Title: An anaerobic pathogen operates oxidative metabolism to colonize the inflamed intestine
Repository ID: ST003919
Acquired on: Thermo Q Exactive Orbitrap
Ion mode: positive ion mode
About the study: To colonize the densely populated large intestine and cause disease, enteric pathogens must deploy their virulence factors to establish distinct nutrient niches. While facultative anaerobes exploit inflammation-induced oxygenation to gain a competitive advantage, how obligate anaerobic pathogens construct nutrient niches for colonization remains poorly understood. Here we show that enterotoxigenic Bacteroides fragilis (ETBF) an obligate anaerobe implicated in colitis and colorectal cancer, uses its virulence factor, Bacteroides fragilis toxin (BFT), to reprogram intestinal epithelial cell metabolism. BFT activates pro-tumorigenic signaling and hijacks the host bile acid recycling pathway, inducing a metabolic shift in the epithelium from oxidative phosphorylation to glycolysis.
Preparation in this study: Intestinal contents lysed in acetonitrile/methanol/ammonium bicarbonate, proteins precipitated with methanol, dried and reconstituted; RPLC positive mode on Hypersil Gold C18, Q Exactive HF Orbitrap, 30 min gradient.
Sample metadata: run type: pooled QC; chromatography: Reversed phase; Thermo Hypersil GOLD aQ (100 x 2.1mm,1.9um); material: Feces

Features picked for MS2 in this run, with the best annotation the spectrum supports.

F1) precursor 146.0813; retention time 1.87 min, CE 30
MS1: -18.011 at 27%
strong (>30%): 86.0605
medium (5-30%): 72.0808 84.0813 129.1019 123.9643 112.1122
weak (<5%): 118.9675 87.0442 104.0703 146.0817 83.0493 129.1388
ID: Composition C6H12NO3+; not identified further.
Assigned peaks: 146.0817 = C6H12NO3+ (precursor) | 87.0442 = C4H7O2+ (loss of C2H5NO) | 86.0605 = C4H8NO+ (loss of C2H4O2) | 84.0813 = C5H10N+ (loss of CH2O3) | 72.0808 = C4H10N+ (loss of C2H2O3)

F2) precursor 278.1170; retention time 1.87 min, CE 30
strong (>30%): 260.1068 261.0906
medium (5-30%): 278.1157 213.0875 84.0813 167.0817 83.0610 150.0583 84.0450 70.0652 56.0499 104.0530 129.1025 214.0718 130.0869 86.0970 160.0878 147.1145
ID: Likely formula C10H19N3O4S ([M+H]+, ion C10H20N3O4S+).
Assigned peaks: 278.1157 = C10H20N3O4S+ (precursor) | 261.0906 = C10H17N2O4S+ (loss of NH3) | 260.1068 = C10H18N3O3S+ (loss of H2O) | 213.0875 = C9H13N2O4+ (loss of CH7NS) | 167.0817 = C8H11N2O2+ | 160.0878 = C9H10N3+ | 150.0583 = C5H12NO2S+ | 130.0869 = C6H12NO2+ | 129.1025 = C6H13N2O+ | 104.0530 = C4H10NS+ | 86.0970 = C5H12N+ | 84.0813 = C5H10N+ | 84.0450 = C4H6NO+ | 83.0610 = C4H7N2+ | 70.0652 = C4H8N+ | 56.0499 = C3H6N+
Candidates for C10H19N3O4S [M+H]+, with the chance of each: Gln-Met, CSCCC(NC(=O)C(N)CCC(N)=O)C(=O)O, p=0.30 | other, p=0.70

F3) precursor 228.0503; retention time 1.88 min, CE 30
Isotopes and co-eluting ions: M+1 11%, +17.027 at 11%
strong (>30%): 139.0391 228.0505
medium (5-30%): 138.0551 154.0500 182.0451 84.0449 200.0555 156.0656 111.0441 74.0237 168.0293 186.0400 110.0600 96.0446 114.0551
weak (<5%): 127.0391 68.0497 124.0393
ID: Composition C9H10NO6+; not identified further. Likely class: Carboxylic acids and derivatives.
Assigned peaks: 228.0505 = C9H10NO6+ (precursor) | 200.0555 = C8H10NO5+ (loss of CO) | 186.0400 = C7H8NO5+ (loss of C2H2O) | 182.0451 = C8H8NO4+ (loss of CH2O2) | 168.0293 = C7H6NO4+ (loss of C2H4O2) | 156.0656 = C7H10NO3+ (loss of C2O3) | 154.0500 = C7H8NO3+ (loss of C2H2O3) | 139.0391 = C7H7O3+ (loss of C2H3NO3) | 138.0551 = C7H8NO2+ (loss of C2H2O4) | 127.0391 = C6H7O3+ | 124.0393 = C6H6NO2+ | 114.0551 = C5H8NO2+ | 111.0441 = C6H7O2+ | 110.0600 = C6H8NO+ | 96.0446 = C5H6NO+ | 84.0449 = C4H6NO+ | 74.0237 = C2H4NO2+ | 68.0497 = C4H6N+

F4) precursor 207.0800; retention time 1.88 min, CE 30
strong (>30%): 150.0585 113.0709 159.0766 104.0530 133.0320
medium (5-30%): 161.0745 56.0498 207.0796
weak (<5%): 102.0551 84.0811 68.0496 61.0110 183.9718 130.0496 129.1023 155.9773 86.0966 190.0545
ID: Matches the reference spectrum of Glycyl-dl-methionine. Formula C7H14N2O3S, ion [M+H]+, structure CSCCC(NC(=O)CN)C(=O)O.
Assigned peaks: 207.0796 = C7H15N2O3S+ (precursor) | 161.0745 = C6H13N2OS+ (loss of CH2O2) | 159.0766 = C6H11N2O3+ (loss of CH4S) | 150.0585 = C5H12NO2S+ (*NC(CCSC)C(=O)O) | 133.0320 = C5H9O2S+ (*C(CCSC)C(=O)O) | 130.0496 = C5H8NO3+ (loss of C2H7NS) | 129.1023 = C6H13N2O+ (loss of CH2O2S) | 113.0709 = C5H9N2O+ (loss of C2H6O2S) | 104.0530 = C4H10NS+ | 102.0551 = C4H8NO2+ | 86.0966 = C5H12N+ | 84.0811 = C5H10N+ | 68.0496 = C4H6N+ | 61.0110 = C2H5S+ | 56.0498 = C3H6N+

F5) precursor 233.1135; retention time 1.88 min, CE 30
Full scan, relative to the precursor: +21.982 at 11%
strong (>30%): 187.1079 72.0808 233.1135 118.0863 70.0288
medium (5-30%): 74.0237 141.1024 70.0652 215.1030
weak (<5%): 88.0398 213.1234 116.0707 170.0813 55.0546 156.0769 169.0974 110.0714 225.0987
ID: Likely formula C9H16N2O5 ([M+H]+, ion C9H17N2O5+).
Assigned peaks: 233.1135 = C9H17N2O5+ (precursor) | 215.1030 = C9H15N2O4+ (loss of H2O) | 187.1079 = C8H15N2O3+ (loss of CH2O2) | 141.1024 = C7H13N2O+ (loss of C2H4O4) | 118.0863 = C5H12NO2+ | 88.0398 = C3H6NO2+ | 74.0237 = C2H4NO2+ | 72.0808 = C4H10N+ | 70.0652 = C4H8N+ | 70.0288 = C3H4NO+
Candidates for C9H16N2O5 [M+H]+, with the chance of each: CC(C)C(NC(=O)CC(N)C(=O)O)C(=O)O, p=0.46 | Aspartyl-Valine, CC(C)C(NC(=O)C(N)CC(=O)O)C(=O)O, p=0.17 | other, p=0.37

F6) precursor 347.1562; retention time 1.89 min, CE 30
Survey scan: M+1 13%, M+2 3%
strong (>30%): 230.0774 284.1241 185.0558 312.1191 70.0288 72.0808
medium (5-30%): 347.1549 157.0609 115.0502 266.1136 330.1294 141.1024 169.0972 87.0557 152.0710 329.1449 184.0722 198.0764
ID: Likely formula C13H22N4O7 ([M+H]+, ion C13H23N4O7+).
Assigned peaks: 347.1549 = C13H23N4O7+ (precursor) | 330.1294 = C13H20N3O7+ (loss of NH3) | 329.1449 = C13H21N4O6+ (loss of H2O) | 312.1191 = C13H18N3O6+ (loss of H2O + NH3) | 284.1241 = C12H18N3O5+ (loss of CH5NO2) | 266.1136 = C12H16N3O4+ (loss of CH7NO3) | 230.0774 = C8H12N3O5+ | 198.0764 = C9H12NO4+ | 185.0558 = C7H9N2O4+ | 184.0722 = C7H10N3O3+ | 169.0972 = C8H13N2O2+ | 157.0609 = C6H9N2O3+ | 152.0710 = C8H10NO2+ | 141.1024 = C7H13N2O+ | 115.0502 = C4H7N2O2+ | 87.0557 = C3H7N2O+ | 72.0808 = C4H10N+ | 70.0288 = C3H4NO+

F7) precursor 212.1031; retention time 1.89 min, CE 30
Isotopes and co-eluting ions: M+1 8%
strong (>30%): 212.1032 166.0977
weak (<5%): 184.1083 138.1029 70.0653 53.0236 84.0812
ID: Likely formula C9H13N3O3 ([M+H]+, ion C9H14N3O3+).
Assigned peaks: 212.1032 = C9H14N3O3+ (precursor) | 184.1083 = C8H14N3O2+ (loss of CO) | 166.0977 = C8H12N3O+ (loss of CH2O2) | 138.1029 = C7H12N3+ (loss of C2H2O3)

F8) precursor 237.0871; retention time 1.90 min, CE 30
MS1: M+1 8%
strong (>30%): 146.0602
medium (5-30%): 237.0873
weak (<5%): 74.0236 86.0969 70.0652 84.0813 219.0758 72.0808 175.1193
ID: Composition C11H13N2O4+; not identified further.
Assigned peaks: 237.0873 = C11H13N2O4+ (precursor) | 146.0602 = C9H8NO+ (loss of C2H5NO3) | 74.0236 = C2H4NO2+
Candidates for C11H12N2O4 [M+H]+, with the chance of each: 3-(3-hydroxy-2-oxo-2,3-dihydro-1H-indol-3-yl)-alanine, NC(CC1(O)C(=O)Nc2ccccc21)C(=O)O, p=0.34 | O=C(O)C(Cc1c[nH]c2ccc(O)cc12)NO, p=0.06 | Formylkynurenine, NC(CC(=O)c1ccccc1NC=O)C(=O)O, p=0.04 | other, p=0.56

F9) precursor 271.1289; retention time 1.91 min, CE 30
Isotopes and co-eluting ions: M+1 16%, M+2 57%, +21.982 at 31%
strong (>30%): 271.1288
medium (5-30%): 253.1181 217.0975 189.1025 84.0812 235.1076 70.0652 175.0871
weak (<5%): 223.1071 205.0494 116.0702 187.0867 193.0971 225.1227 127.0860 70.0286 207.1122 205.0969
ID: Likely formula C12H18N2O5 ([M+H]+, ion C12H19N2O5+).
Assigned peaks: 271.1288 = C12H19N2O5+ (precursor) | 253.1181 = C12H17N2O4+ (loss of H2O) | 235.1076 = C12H15N2O3+ (loss of 2 H2O) | 225.1227 = C11H17N2O3+ (loss of CH2O2) | 223.1071 = C11H15N2O3+ (loss of CH4O2) | 217.0975 = C12H13N2O2+ (loss of 3 H2O) | 207.1122 = C11H15N2O2+ (loss of CH2O2 + H2O) | 205.0969 = C11H13N2O2+ (loss of CH6O3) | 193.0971 = C10H13N2O2+ (loss of C2H6O3) | 189.1025 = C11H13N2O+ (loss of CH6O4) | 187.0867 = C11H11N2O+ (loss of CH8O4) | 175.0871 = C10H11N2O+ (loss of C2H8O4) | 127.0860 = C6H11N2O+ | 116.0702 = C5H10NO2+ | 84.0812 = C5H10N+ | 70.0652 = C4H8N+ | 70.0286 = C3H4NO+
Candidates for C12H18N2O5 [M+H]+, with the chance of each: OCC(O)C=Cc1cnc(CC(O)C(O)CO)cn1, p=0.27 | other, p=0.73

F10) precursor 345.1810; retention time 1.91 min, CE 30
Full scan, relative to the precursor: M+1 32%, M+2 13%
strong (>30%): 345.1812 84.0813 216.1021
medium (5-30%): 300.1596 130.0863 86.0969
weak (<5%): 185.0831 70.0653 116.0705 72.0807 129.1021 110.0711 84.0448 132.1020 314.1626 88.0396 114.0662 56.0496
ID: Composition C19H25N2O4+; not identified further.
Assigned peaks: 345.1812 = C19H25N2O4+ (precursor) | 300.1596 = C18H22NO3+ (loss of CH3NO) | 216.1021 = C13H14NO2+ | 130.0863 = C6H12NO2+ | 129.1021 = C6H13N2O+ | 116.0705 = C5H10NO2+ | 86.0969 = C5H12N+ | 84.0813 = C5H10N+ | 72.0807 = C4H10N+ | 70.0653 = C4H8N+

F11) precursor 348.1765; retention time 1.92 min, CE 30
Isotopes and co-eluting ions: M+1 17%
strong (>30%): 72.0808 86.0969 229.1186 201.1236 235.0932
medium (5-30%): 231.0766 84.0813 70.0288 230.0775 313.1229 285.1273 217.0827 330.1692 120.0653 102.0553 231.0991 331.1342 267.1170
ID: Best ion formula, uncertain: C14H26N3O7+.
Assigned peaks: 235.0932 = C8H15N2O6+ | 231.0766 = C12H11N2O3+ | 230.0775 = C8H12N3O5+ | 229.1186 = C10H17N2O4+ | 217.0827 = C8H13N2O5+ | 201.1236 = C9H17N2O3+ | 120.0653 = C4H10NO3+ | 102.0553 = C4H8NO2+ | 86.0969 = C5H12N+ | 84.0813 = C5H10N+ | 72.0808 = C4H10N+ | 70.0288 = C3H4NO+

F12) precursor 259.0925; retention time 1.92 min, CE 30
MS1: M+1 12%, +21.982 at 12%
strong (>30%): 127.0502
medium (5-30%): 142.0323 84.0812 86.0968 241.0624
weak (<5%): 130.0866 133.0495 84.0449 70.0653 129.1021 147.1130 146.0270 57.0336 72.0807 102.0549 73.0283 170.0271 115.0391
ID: Formula C10H14N2O6, ion [M+H]+. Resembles 5-Methyluridine (Cc1cn(C2OC(CO)C(O)C2O)c(=O)nc1O) but not peak for peak; possibly an isomer.
Assigned peaks: 133.0495 = C5H9O4+ | 127.0502 = C5H7N2O2+ | 115.0391 = C5H7O3+ | 73.0283 = C3H5O2+ | 57.0336 = C3H5O+

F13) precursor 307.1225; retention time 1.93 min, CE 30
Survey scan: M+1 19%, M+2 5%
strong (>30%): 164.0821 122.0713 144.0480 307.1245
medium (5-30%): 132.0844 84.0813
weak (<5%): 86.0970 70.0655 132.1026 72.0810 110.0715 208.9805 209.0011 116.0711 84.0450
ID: Likely formula C14H19N4O2S ([M]+, ion C14H19N4O2S+).
Assigned peaks: 307.1245 = C14H19N4O2S+ (precursor) | 164.0821 = C8H10N3O+ | 144.0480 = C6H10NOS+ | 132.0844 = C6H14NS+ | 122.0713 = C6H8N3+ | 84.0813 = C5H10N+
Candidates for C14H19N4O2S [M]+, with the chance of each: CC(=O)OCCc1sc[n+](Cc2cnc(C)nc2N)c1C, p=0.23 | CC(=O)Nc1nc(C)ncc1C[n+]1csc(CCO)c1C (in silico), p=0.13 | CC(=O)Nc1ccc(C[n+]2csc(CCO)c2C)c(N)n1, p=0.04 | other, p=0.60

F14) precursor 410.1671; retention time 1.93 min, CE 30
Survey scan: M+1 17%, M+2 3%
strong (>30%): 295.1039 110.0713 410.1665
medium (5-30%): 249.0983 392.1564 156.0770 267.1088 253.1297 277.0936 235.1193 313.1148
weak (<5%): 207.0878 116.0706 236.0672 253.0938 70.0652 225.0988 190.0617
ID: Likely formula C17H23N5O7 ([M+H]+, ion C17H24N5O7+). Likely class: Polypeptides.
Assigned peaks: 410.1665 = C17H24N5O7+ (precursor) | 392.1564 = C17H22N5O6+ (loss of H2O) | 313.1148 = C12H17N4O6+ (loss of C5H7NO) | 295.1039 = C12H15N4O5+ | 277.0936 = C12H13N4O4+ | 267.1088 = C11H15N4O4+ | 253.1297 = C11H17N4O3+ | 249.0983 = C11H13N4O3+ | 236.0672 = C10H10N3O4+ | 235.1193 = C11H15N4O2+ | 207.0878 = C9H11N4O2+ | 156.0770 = C6H10N3O2+ | 116.0706 = C5H10NO2+ | 110.0713 = C5H8N3+
Candidates for C17H23N5O7 [M+H]+, with the chance of each: CC(=O)NC(CC(=O)O)C(=O)NC(Cc1cnc[nH]1)C(=O)N1CCCC1C(=O)O (in silico), p=0.22 | other, p=0.78

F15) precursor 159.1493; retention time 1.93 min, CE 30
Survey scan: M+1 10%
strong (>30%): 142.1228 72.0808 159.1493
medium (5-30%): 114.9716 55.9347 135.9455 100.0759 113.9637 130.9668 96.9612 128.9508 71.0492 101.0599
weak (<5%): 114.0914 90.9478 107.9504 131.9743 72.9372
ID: Likely formula C8H18N2O ([M+H]+, ion C8H19N2O+).
Assigned peaks: 159.1493 = C8H19N2O+ (precursor) | 142.1228 = C8H16NO+ (loss of NH3) | 100.0759 = C5H10NO+ (loss of C3H9N) | 72.0808 = C4H10N+ (loss of C4H9NO) | 71.0492 = C4H7O+ (loss of C4H12N2)
Candidates for C8H18N2O [M+H]+, with the chance of each: putrescine-C4:0, CCCC(=O)NCCCCN, p=0.30 | other, p=0.70

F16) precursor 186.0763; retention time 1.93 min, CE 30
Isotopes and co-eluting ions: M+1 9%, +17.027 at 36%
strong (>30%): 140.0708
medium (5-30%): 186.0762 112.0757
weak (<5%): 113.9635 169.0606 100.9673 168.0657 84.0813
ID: Likely formula C8H11NO4 ([M+H]+, ion C8H12NO4+).
Assigned peaks: 186.0762 = C8H12NO4+ (precursor) | 140.0708 = C7H10NO2+ (loss of CH2O2) | 112.0757 = C6H10NO+ (loss of C2H2O3)
Candidates for C8H11NO4 [M+H]+, with the chance of each: CC(=O)CN1C(=O)CCC1C(=O)O (in silico), p=0.09 | 1-(2-oxopropanoyl)pyrrolidine-2-carboxylic acid, CC(=O)C(=O)N1CCCC1C(=O)O, p=0.05 | other, p=0.86

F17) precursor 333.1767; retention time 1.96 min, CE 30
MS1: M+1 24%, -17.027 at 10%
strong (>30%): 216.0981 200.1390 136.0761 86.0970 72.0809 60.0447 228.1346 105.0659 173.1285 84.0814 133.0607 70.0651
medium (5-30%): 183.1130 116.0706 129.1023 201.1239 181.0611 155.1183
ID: Likely formula C13H24N4O6 ([M+H]+, ion C13H25N4O6+).
Assigned peaks: 228.1346 = C10H18N3O3+ | 216.0981 = C8H14N3O4+ | 201.1239 = C9H17N2O3+ | 200.1390 = C9H18N3O2+ | 183.1130 = C9H15N2O2+ | 181.0611 = C8H9N2O3+ | 173.1285 = C8H17N2O2+ | 155.1183 = C8H15N2O+ | 136.0761 = C8H10NO+ | 133.0607 = C4H9N2O3+ | 129.1023 = C6H13N2O+ | 116.0706 = C5H10NO2+ | 105.0659 = C3H9N2O2+ | 86.0970 = C5H12N+ | 84.0814 = C5H10N+ | 72.0809 = C4H10N+ | 70.0651 = C4H8N+ | 60.0447 = C2H6NO+

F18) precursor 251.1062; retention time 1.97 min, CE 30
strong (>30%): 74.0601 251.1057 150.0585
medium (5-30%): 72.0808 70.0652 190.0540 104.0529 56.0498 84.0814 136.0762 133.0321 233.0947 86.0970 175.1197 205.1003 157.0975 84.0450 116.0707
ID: Formula C9H18N2O4S, ion [M+H]+. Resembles Thr-Met (CSCCC(NC(=O)C(N)C(C)O)C(=O)O) but not peak for peak; possibly an isomer.
Assigned peaks: 251.1057 = C9H19N2O4S+ (precursor) | 233.0947 = C9H17N2O3S+ (loss of H2O) | 205.1003 = C8H17N2O2S+ (loss of CH2O2) | 190.0540 = C7H12NO3S+ (loss of C2H7NO) | 157.0975 = C7H13N2O2+ (loss of C2H6O2S) | 150.0585 = C5H12NO2S+ | 136.0762 = C8H10NO+ | 133.0321 = C5H9O2S+ | 104.0529 = C4H10NS+ | 86.0970 = C5H12N+ | 84.0814 = C5H10N+ | 84.0450 = C4H6NO+ | 74.0601 = C3H8NO+ | 72.0808 = C4H10N+ | 70.0652 = C4H8N+ | 56.0498 = C3H6N+

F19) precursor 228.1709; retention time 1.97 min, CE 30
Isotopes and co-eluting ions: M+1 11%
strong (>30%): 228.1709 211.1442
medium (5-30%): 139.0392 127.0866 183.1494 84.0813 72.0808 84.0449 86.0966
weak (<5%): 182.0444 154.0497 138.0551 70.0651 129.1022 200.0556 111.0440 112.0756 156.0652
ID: Likely formula C11H21N3O2 ([M+H]+, ion C11H22N3O2+).
Assigned peaks: 228.1709 = C11H22N3O2+ (precursor) | 211.1442 = C11H19N2O2+ (loss of NH3) | 183.1494 = C10H19N2O+ (loss of CH3NO) | 127.0866 = C6H11N2O+ | 86.0966 = C5H12N+ | 84.0813 = C5H10N+ | 84.0449 = C4H6NO+ | 72.0808 = C4H10N+ | 70.0651 = C4H8N+
Candidates for C11H21N3O2 [M+H]+, with the chance of each: 3-(4-aminobutyl)-6-propan-2-ylpiperazine-2,5-dione, CC(C)C1NC(=O)C(CCCCN)NC1=O (in silico), p=0.18 | other, p=0.82

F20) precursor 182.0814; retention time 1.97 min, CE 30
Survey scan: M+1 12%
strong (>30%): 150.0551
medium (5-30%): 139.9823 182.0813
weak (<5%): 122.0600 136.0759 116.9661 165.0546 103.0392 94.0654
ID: Composition C9H12NO3+; not identified further.
Assigned peaks: 182.0813 = C9H12NO3+ (precursor) | 150.0551 = C8H8NO2+ (loss of CH4O) | 122.0600 = C7H8NO+ (loss of C2H4O2)

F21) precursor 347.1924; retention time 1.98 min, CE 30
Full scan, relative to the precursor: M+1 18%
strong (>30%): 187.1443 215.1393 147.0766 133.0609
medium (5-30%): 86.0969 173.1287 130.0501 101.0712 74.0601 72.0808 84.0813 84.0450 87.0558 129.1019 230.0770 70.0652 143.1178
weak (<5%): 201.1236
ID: Likely formula C14H26N4O6 ([M+H]+, ion C14H27N4O6+).
Assigned peaks: 230.0770 = C8H12N3O5+ | 215.1393 = C10H19N2O3+ | 201.1236 = C9H17N2O3+ | 187.1443 = C9H19N2O2+ | 173.1287 = C8H17N2O2+ | 147.0766 = C5H11N2O3+ | 143.1178 = C7H15N2O+ | 133.0609 = C4H9N2O3+ | 130.0501 = C5H8NO3+ | 129.1019 = C6H13N2O+ | 101.0712 = C4H9N2O+ | 87.0558 = C3H7N2O+ | 86.0969 = C5H12N+ | 84.0813 = C5H10N+ | 84.0450 = C4H6NO+ | 74.0601 = C3H8NO+ | 72.0808 = C4H10N+ | 70.0652 = C4H8N+
Candidates for C14H26N4O6 [M+H]+, with the chance of each: Thr-Leu-Asn, CC(C)CC(NC(=O)C(N)C(C)O)C(=O)NC(CC(N)=O)C(=O)O, p=0.12 | Thr-Ile-Asn, CCC(C)C(NC(=O)C(N)C(C)O)C(=O)NC(CC(N)=O)C(=O)O, p=0.03 | other, p=0.85

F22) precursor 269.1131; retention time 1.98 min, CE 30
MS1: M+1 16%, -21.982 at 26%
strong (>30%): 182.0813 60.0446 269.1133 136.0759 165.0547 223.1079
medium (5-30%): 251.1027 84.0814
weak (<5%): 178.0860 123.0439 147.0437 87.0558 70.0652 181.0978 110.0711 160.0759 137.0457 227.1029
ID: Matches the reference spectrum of Ser-Tyr. Formula C12H16N2O5, ion [M+H]+, structure NC(CO)C(=O)NC(Cc1ccc(O)cc1)C(=O)O.
Assigned peaks: 269.1133 = C12H17N2O5+ (precursor) | 251.1027 = C12H15N2O4+ (loss of H2O) | 223.1079 = C11H15N2O3+ (loss of CH2O2) | 182.0813 = C9H12NO3+ (*NC(Cc1ccc(O)cc1)C(=O)O) | 178.0860 = C10H12NO2+ (loss of C2H5NO3) | 165.0547 = C9H9O3+ (*C(Cc1ccc(O)cc1)C(=O)O) | 160.0759 = C10H10NO+ | 147.0437 = C9H7O2+ | 136.0759 = C8H10NO+ tyrosine immonium | 123.0439 = C7H7O2+ | 87.0558 = C3H7N2O+ | 60.0446 = C2H6NO+

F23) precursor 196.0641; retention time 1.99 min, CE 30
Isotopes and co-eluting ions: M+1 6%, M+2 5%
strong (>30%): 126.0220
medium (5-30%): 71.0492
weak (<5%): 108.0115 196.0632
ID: Likely formula C6H13NO4S ([M+H]+, ion C6H14NO4S+).
Assigned peaks: 196.0632 = C6H14NO4S+ (precursor) | 126.0220 = C2H8NO3S+ (loss of C4H6O) | 71.0492 = C4H7O+
Candidates for C6H13NO4S [M+H]+, with the chance of each: 2-(butanoylamino)ethanesulfonic acid, CCCC(=O)NCCS(=O)(=O)O (in silico), p=0.14 | other, p=0.86

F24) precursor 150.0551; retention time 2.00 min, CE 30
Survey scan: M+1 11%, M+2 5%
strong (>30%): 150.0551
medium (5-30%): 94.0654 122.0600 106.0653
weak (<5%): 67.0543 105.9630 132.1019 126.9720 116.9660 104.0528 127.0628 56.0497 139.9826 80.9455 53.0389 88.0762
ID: Composition C8H8NO2+; not identified further.
Assigned peaks: 150.0551 = C8H8NO2+ (precursor) | 122.0600 = C7H8NO+ (loss of CO) | 106.0653 = C7H8N+ (loss of CO2) | 94.0654 = C6H8N+ (loss of C2O2) | 67.0543 = C5H7+ (loss of C3HNO2)

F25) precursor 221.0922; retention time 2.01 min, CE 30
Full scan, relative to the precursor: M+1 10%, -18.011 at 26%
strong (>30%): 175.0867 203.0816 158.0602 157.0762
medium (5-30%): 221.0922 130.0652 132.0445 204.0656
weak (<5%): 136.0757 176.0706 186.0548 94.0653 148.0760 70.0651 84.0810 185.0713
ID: Likely formula C11H12N2O3 ([M+H]+, ion C11H13N2O3+).
Assigned peaks: 221.0922 = C11H13N2O3+ (precursor) | 204.0656 = C11H10NO3+ (loss of NH3) | 203.0816 = C11H11N2O2+ (loss of H2O) | 175.0867 = C10H11N2O+ (loss of CH2O2) | 158.0602 = C10H8NO+ (loss of CH5NO2) | 157.0762 = C10H9N2+ (loss of CH2O2 + H2O) | 132.0445 = C8H6NO+ (loss of C3H7NO2) | 130.0652 = C9H8N+ (loss of C2H5NO3)
Candidates for C11H12N2O3 [M+H]+, with the chance of each: Oxindolylalanine, NC(CC1C(=O)Nc2ccccc21)C(=O)O, p=0.37 | O=C(O)C1CC2c3ccccc3NOC2N1, p=0.04 | 2-(3-amino-2-oxo-3,4-dihydro-1H-quinolin-4-yl)acetic acid, NC1C(=O)Nc2ccccc2C1CC(=O)O, p=0.04 | O=C(O)C1CC2(O)c3ccccc3NC2N1, p=0.03 | other, p=0.52

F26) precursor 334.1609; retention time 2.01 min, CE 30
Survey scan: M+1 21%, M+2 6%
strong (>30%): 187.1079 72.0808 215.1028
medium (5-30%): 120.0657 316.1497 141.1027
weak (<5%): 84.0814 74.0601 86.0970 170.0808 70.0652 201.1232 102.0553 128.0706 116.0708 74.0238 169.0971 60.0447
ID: Likely formula C13H23N3O7 ([M+H]+, ion C13H24N3O7+). Likely class: Polypeptides.
Assigned peaks: 316.1497 = C13H22N3O6+ (loss of H2O) | 215.1028 = C9H15N2O4+ | 187.1079 = C8H15N2O3+ | 170.0808 = C8H12NO3+ | 141.1027 = C7H13N2O+ | 120.0657 = C4H10NO3+ | 86.0970 = C5H12N+ | 84.0814 = C5H10N+ | 74.0601 = C3H8NO+ | 72.0808 = C4H10N+
Candidates for C13H23N3O7 [M+H]+, with the chance of each: Asp-Val-Thr, CC(C)C(NC(=O)C(N)CC(=O)O)C(=O)NC(C(=O)O)C(C)O, p=0.49 | other, p=0.51

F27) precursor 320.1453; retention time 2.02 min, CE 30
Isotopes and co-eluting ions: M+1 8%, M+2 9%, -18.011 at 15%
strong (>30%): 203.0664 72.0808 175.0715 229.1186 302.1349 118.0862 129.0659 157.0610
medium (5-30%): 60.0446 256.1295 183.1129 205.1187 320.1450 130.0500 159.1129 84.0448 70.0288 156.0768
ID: Likely formula C12H21N3O7 ([M+H]+, ion C12H22N3O7+).
Assigned peaks: 320.1450 = C12H22N3O7+ (precursor) | 302.1349 = C12H20N3O6+ (loss of H2O) | 256.1295 = C11H18N3O4+ (loss of CH2O2 + H2O) | 229.1186 = C10H17N2O4+ (loss of C2H5NO3) | 205.1187 = C8H17N2O4+ | 203.0664 = C7H11N2O5+ | 183.1129 = C9H15N2O2+ | 175.0715 = C6H11N2O4+ | 159.1129 = C7H15N2O2+ | 157.0610 = C6H9N2O3+ | 156.0768 = C6H10N3O2+ | 130.0500 = C5H8NO3+ | 129.0659 = C5H9N2O2+ | 118.0862 = C5H12NO2+ | 84.0448 = C4H6NO+ | 72.0808 = C4H10N+ | 70.0288 = C3H4NO+ | 60.0446 = C2H6NO+

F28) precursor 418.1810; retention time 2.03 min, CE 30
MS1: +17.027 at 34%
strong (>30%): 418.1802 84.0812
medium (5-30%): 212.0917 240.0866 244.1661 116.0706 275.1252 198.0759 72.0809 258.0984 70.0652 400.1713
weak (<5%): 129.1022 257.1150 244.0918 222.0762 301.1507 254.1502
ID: Likely formula C17H27N3O9 ([M+H]+, ion C17H28N3O9+).
Assigned peaks: 418.1802 = C17H28N3O9+ (precursor) | 400.1713 = C17H26N3O8+ (loss of H2O) | 258.0984 = C11H16NO6+ | 254.1502 = C12H20N3O3+ | 244.1661 = C11H22N3O3+ | 240.0866 = C11H14NO5+ | 222.0762 = C11H12NO4+ | 212.0917 = C10H14NO4+ | 198.0759 = C9H12NO4+ | 129.1022 = C6H13N2O+ | 116.0706 = C5H10NO2+ | 84.0812 = C5H10N+ | 72.0809 = C4H10N+ | 70.0652 = C4H8N+

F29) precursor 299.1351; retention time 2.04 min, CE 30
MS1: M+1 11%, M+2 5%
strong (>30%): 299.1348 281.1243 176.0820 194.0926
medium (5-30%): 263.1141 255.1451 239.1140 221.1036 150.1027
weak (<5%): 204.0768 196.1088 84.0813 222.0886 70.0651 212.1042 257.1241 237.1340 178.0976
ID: Likely formula C12H18N4O5 ([M+H]+, ion C12H19N4O5+).
Assigned peaks: 299.1348 = C12H19N4O5+ (precursor) | 281.1243 = C12H17N4O4+ (loss of H2O) | 263.1141 = C12H15N4O3+ (loss of 2 H2O) | 257.1241 = C10H17N4O4+ (loss of C2H2O) | 255.1451 = C11H19N4O3+ (loss of CO2) | 239.1140 = C10H15N4O3+ (loss of C2H4O2) | 221.1036 = C10H13N4O2+ (loss of C2H6O3) | 204.0768 = C10H10N3O2+ (loss of C2H9NO3) | 196.1088 = C9H14N3O2+ | 194.0926 = C9H12N3O2+ | 176.0820 = C9H10N3O+ | 150.1027 = C8H12N3+ | 84.0813 = C5H10N+ | 70.0651 = C4H8N+
